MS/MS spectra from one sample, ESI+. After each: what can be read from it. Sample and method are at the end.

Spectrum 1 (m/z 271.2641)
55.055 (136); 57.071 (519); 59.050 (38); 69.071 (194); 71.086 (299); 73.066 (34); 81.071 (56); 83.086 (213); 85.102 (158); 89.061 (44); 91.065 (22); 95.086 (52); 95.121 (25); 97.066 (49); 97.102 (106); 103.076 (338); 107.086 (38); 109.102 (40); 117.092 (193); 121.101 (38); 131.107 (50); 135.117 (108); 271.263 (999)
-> Formula C17H34O2 ([M+H]+), rings plus double bonds: 1. No structure assigned. Observed at 55.7 min.
Peaks:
  55.055: C4H7+
  57.071: C4H9+
  59.050: C3H7O+
  69.071: C5H9+
  71.086: C5H11+
  73.066: C4H9O+
  81.071: C6H9+
  83.086: C6H11+
  85.102: C6H13+
  95.086: C7H11+
  97.066: C6H9O+
  97.102: C7H13+
  103.076: C5H11O2+
  107.086: C8H11+
  109.102: C8H13+
  117.092: C6H13O2+
  121.101: C9H13+
  131.107: C7H15O2+
  135.117: C10H15+
  271.263: precursor

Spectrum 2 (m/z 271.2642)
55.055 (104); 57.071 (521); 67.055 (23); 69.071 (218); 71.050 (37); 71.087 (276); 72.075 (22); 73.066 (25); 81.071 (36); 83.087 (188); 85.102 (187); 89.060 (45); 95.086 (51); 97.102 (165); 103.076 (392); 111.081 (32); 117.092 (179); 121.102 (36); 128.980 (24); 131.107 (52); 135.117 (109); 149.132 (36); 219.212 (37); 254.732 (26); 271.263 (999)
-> Level 4: C17H34O2 | [M+H]+. Observed at 55.7 min.
Peaks:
  55.055: C4H7+
  57.071: C4H9+
  67.055: C5H7+
  69.071: C5H9+
  71.050: C4H7O+
  71.087: C5H11+
  73.066: C4H9O+
  81.071: C6H9+
  83.087: C6H11+
  85.102: C6H13+
  95.086: C7H11+
  97.102: C7H13+
  103.076: C5H11O2+
  111.081: C7H11O+
  117.092: C6H13O2+
  121.102: C9H13+
  131.107: C7H15O2+
  135.117: C10H15+
  149.132: C11H17+
  219.212: C16H27+ (loss of CH8O2)
  271.263: precursor

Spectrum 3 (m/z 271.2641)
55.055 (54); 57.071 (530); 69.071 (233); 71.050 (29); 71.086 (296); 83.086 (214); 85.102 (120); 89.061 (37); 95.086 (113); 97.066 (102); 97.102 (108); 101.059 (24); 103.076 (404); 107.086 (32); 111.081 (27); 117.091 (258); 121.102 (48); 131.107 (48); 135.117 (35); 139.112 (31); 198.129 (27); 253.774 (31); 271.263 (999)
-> Ion C17H35O2+; neutral C17H34O2, RDBE 1; structure open. Observed at 55.5 min.
Peaks:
  55.055: C4H7+
  57.071: C4H9+
  69.071: C5H9+
  71.050: C4H7O+
  71.086: C5H11+
  83.086: C6H11+
  85.102: C6H13+
  95.086: C7H11+
  97.066: C6H9O+
  97.102: C7H13+
  101.059: C5H9O2+
  103.076: C5H11O2+
  107.086: C8H11+
  111.081: C7H11O+
  117.091: C6H13O2+
  121.102: C9H13+
  131.107: C7H15O2+
  135.117: C10H15+
  139.112: C9H15O+
  271.263: precursor

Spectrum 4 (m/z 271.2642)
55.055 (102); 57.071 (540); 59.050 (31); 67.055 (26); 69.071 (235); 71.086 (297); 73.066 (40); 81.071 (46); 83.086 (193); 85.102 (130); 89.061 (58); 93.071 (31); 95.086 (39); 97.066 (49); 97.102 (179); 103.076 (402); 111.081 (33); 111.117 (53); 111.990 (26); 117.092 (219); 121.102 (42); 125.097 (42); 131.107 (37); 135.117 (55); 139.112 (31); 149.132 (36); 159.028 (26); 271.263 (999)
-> C17H35O2+ fits the precursor and fragments; [M+H]+ of C17H34O2. Structure not assigned. Observed at 55.5 min.
Peaks:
  55.055: C4H7+
  57.071: C4H9+
  59.050: C3H7O+
  67.055: C5H7+
  69.071: C5H9+
  71.086: C5H11+
  73.066: C4H9O+
  81.071: C6H9+
  83.086: C6H11+
  85.102: C6H13+
  93.071: C7H9+
  95.086: C7H11+
  97.066: C6H9O+
  97.102: C7H13+
  103.076: C5H11O2+
  111.081: C7H11O+
  111.117: C8H15+
  117.092: C6H13O2+
  121.102: C9H13+
  125.097: C8H13O+
  131.107: C7H15O2+
  135.117: C10H15+
  139.112: C9H15O+
  149.132: C11H17+
  271.263: precursor

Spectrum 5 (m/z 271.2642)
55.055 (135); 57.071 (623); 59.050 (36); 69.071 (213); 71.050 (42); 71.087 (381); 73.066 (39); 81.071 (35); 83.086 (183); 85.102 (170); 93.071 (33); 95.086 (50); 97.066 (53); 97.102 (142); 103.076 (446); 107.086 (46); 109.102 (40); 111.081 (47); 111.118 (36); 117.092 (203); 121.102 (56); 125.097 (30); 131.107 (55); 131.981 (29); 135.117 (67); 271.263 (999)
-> Formula only (level 4): C17H34O2, [M+H]+. Observed at 55.6 min.
Peaks:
  55.055: C4H7+
  57.071: C4H9+
  59.050: C3H7O+
  69.071: C5H9+
  71.050: C4H7O+
  71.087: C5H11+
  73.066: C4H9O+
  81.071: C6H9+
  83.086: C6H11+
  85.102: C6H13+
  93.071: C7H9+
  95.086: C7H11+
  97.066: C6H9O+
  97.102: C7H13+
  103.076: C5H11O2+
  107.086: C8H11+
  109.102: C8H13+
  111.081: C7H11O+
  111.118: C8H15+
  117.092: C6H13O2+
  121.102: C9H13+
  125.097: C8H13O+
  131.107: C7H15O2+
  135.117: C10H15+
  271.263: precursor

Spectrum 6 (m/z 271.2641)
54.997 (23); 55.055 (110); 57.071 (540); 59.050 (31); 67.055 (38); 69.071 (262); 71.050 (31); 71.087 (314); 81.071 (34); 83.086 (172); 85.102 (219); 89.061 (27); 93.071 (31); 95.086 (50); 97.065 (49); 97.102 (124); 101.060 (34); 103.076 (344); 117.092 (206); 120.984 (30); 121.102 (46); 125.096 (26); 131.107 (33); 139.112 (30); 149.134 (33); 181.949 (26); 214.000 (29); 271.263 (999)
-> Level 4: C17H34O2 | [M+H]+. Observed at 55.4 min.
Peaks:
  55.055: C4H7+
  57.071: C4H9+
  59.050: C3H7O+
  67.055: C5H7+
  69.071: C5H9+
  71.050: C4H7O+
  71.087: C5H11+
  81.071: C6H9+
  83.086: C6H11+
  85.102: C6H13+
  93.071: C7H9+
  95.086: C7H11+
  97.065: C6H9O+
  97.102: C7H13+
  101.060: C5H9O2+
  103.076: C5H11O2+
  117.092: C6H13O2+
  121.102: C9H13+
  125.096: C8H13O+
  131.107: C7H15O2+
  139.112: C9H15O+
  149.134: C11H17+
  271.263: precursor

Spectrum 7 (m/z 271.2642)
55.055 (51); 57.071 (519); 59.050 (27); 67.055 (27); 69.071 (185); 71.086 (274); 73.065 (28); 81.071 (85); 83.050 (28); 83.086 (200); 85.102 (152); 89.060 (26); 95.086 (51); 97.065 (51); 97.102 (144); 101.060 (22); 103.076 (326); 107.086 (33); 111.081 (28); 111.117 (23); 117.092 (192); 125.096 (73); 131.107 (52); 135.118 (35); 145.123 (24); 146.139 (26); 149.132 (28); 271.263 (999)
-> C17H35O2+ fits the precursor and fragments; [M+H]+ of C17H34O2. Structure not assigned. Observed at 55.4 min.
Peaks:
  55.055: C4H7+
  57.071: C4H9+
  59.050: C3H7O+
  67.055: C5H7+
  69.071: C5H9+
  71.086: C5H11+
  73.065: C4H9O+
  81.071: C6H9+
  83.050: C5H7O+
  83.086: C6H11+
  85.102: C6H13+
  95.086: C7H11+
  97.065: C6H9O+
  97.102: C7H13+
  101.060: C5H9O2+
  103.076: C5H11O2+
  107.086: C8H11+
  111.081: C7H11O+
  111.117: C8H15+
  117.092: C6H13O2+
  125.096: C8H13O+
  131.107: C7H15O2+
  135.118: C10H15+
  145.123: C8H17O2+
  149.132: C11H17+
  271.263: precursor

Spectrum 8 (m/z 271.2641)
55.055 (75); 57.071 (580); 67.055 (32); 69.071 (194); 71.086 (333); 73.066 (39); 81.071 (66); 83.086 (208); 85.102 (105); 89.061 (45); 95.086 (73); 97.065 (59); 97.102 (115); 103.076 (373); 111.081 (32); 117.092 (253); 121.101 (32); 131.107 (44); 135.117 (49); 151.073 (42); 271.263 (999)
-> Formula C17H34O2 ([M+H]+), rings plus double bonds: 1. No structure assigned. Observed at 55.5 min.
Peaks:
  55.055: C4H7+
  57.071: C4H9+
  67.055: C5H7+
  69.071: C5H9+
  71.086: C5H11+
  73.066: C4H9O+
  81.071: C6H9+
  83.086: C6H11+
  85.102: C6H13+
  95.086: C7H11+
  97.065: C6H9O+
  97.102: C7H13+
  103.076: C5H11O2+
  111.081: C7H11O+
  117.092: C6H13O2+
  121.101: C9H13+
  131.107: C7H15O2+
  135.117: C10H15+
  271.263: precursor

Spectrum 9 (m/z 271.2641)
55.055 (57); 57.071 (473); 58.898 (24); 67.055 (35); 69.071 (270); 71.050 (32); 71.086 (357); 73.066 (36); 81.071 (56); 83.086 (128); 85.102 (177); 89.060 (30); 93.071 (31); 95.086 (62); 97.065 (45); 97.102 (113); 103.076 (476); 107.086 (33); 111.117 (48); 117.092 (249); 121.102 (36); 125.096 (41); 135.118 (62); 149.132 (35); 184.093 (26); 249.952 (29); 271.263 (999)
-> [M+H]+ of C17H34O2. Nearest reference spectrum Methyl hexadecanoate, CCCCCCCCCCCCCCCC(=O)OC; the fit is partial, so an isomer is as likely. Chain isomers are possible. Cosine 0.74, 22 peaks. Observed at 55.5 min.
Peaks:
  55.055: C4H7+
  57.071: C4H9+
  69.071: C5H9+
  71.050: C4H7O+
  71.086: C5H11+
  73.066: C4H9O+
  81.071: C6H9+
  83.086: C6H11+
  85.102: C6H13+
  93.071: C7H9+
  95.086: C7H11+
  97.065: C6H9O+
  97.102: C7H13+
  103.076: C5H11O2+
  107.086: C8H11+
  111.117: C8H15+
  117.092: C6H13O2+
  121.102: C9H13+
  125.096: C8H13O+
  135.118: C10H15+
  149.132: C11H17+
  271.263: precursor

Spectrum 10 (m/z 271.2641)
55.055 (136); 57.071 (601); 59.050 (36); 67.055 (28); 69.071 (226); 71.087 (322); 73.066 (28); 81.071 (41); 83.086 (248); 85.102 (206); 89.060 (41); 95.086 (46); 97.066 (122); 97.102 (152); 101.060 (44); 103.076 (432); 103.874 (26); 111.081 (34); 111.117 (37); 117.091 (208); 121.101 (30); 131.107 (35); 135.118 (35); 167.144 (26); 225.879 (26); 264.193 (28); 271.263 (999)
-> Best formula C17H34O2 as [M+H]+; not identified further. Observed at 55.6 min.
Peaks:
  55.055: C4H7+
  57.071: C4H9+
  59.050: C3H7O+
  67.055: C5H7+
  69.071: C5H9+
  71.087: C5H11+
  73.066: C4H9O+
  81.071: C6H9+
  83.086: C6H11+
  85.102: C6H13+
  95.086: C7H11+
  97.066: C6H9O+
  97.102: C7H13+
  101.060: C5H9O2+
  103.076: C5H11O2+
  111.081: C7H11O+
  111.117: C8H15+
  117.091: C6H13O2+
  121.101: C9H13+
  131.107: C7H15O2+
  135.118: C10H15+
  271.263: precursor

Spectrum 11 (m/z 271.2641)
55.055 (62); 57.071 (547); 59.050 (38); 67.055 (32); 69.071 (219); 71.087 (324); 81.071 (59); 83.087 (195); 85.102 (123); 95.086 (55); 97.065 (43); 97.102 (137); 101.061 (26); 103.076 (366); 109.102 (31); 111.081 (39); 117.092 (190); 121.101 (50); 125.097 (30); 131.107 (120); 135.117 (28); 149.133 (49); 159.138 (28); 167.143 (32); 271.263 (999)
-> Formula C17H34O2 ([M+H]+), rings plus double bonds: 1. No structure assigned. Observed at 55.4 min.
Peaks:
  55.055: C4H7+
  57.071: C4H9+
  59.050: C3H7O+
  67.055: C5H7+
  69.071: C5H9+
  71.087: C5H11+
  81.071: C6H9+
  83.087: C6H11+
  85.102: C6H13+
  95.086: C7H11+
  97.065: C6H9O+
  97.102: C7H13+
  101.061: C5H9O2+
  103.076: C5H11O2+
  109.102: C8H13+
  111.081: C7H11O+
  117.092: C6H13O2+
  121.101: C9H13+
  125.097: C8H13O+
  131.107: C7H15O2+
  135.117: C10H15+
  149.133: C11H17+
  159.138: C9H19O2+
  271.263: precursor

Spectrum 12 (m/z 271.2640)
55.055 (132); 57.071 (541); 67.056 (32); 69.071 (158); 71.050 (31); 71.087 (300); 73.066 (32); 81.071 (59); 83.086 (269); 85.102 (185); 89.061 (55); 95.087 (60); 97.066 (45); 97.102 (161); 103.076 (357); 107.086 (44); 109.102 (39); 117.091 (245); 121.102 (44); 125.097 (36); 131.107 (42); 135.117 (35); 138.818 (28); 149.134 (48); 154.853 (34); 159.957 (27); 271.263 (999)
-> C17H35O2+ fits the precursor and fragments; [M+H]+ of C17H34O2. Structure not assigned. Observed at 55.7 min.
Peaks:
  55.055: C4H7+
  57.071: C4H9+
  67.056: C5H7+
  69.071: C5H9+
  71.050: C4H7O+
  71.087: C5H11+
  73.066: C4H9O+
  81.071: C6H9+
  83.086: C6H11+
  85.102: C6H13+
  95.087: C7H11+
  97.066: C6H9O+
  97.102: C7H13+
  103.076: C5H11O2+
  107.086: C8H11+
  109.102: C8H13+
  117.091: C6H13O2+
  121.102: C9H13+
  125.097: C8H13O+
  131.107: C7H15O2+
  135.117: C10H15+
  149.134: C11H17+
  271.263: precursor

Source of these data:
Source: Streptomyces coelicolor
Instrument: Diones UltiMate 3000
Preparation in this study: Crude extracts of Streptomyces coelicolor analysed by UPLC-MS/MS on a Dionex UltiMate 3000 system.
Dataset: Streptomyces data August 2019
Tags: Streptomyces
Repository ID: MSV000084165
